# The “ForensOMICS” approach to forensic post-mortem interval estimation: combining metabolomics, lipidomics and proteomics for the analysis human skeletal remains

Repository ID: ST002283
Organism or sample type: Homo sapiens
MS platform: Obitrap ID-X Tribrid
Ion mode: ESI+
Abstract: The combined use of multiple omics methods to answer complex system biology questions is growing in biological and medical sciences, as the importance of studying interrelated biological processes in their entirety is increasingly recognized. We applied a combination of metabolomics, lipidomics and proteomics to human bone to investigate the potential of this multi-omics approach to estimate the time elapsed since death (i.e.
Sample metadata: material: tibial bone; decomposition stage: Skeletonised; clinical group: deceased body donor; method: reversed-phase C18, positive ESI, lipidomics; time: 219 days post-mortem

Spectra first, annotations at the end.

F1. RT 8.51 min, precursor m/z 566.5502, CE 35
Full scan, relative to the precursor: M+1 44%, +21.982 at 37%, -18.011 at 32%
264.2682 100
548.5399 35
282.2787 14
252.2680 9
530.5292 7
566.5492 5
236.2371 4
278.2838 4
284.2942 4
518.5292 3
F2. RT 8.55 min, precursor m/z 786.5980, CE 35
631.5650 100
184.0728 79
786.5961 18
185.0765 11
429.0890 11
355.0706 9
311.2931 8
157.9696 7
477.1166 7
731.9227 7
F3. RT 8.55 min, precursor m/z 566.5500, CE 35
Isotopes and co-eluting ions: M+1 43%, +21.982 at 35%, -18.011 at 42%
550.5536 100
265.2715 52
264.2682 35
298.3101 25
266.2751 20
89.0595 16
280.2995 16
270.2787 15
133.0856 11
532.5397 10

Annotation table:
F1 (566.5502): Cer 18:1;O2/18:0, C36H71NO3, [M+H]+; ceramide by its class-specific fragments.
Peak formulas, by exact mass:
- m/z 236.2371 C16H30N+
- m/z 252.2680 C17H34N+
- m/z 264.2682 C18H34N+
- m/z 282.2787 C18H36NO+
- m/z 530.5292 C36H68NO+ (loss of 2 H2O)
- m/z 548.5399 C36H70NO2+ (loss of H2O)
- m/z 566.5492 precursor
F2 (786.5980): Lipid: PC 36:2 (C44H84NO8P, [M+H]+).
Peak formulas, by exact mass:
- m/z 184.0728 C5H15NO4P+
- m/z 311.2931 C20H39O2+
- m/z 631.5650 C41H75O4+
- m/z 786.5961 precursor
F3 (566.5500): Lipid: Cer 18:1;O2/18:0 (C36H71NO3, [M+H]+). Double-bond positions are not determined.
Peak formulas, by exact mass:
- m/z 264.2682 C18H34N+
- m/z 270.2787 C17H36NO+
- m/z 280.2995 C19H38N+
- m/z 298.3101 C19H40NO+
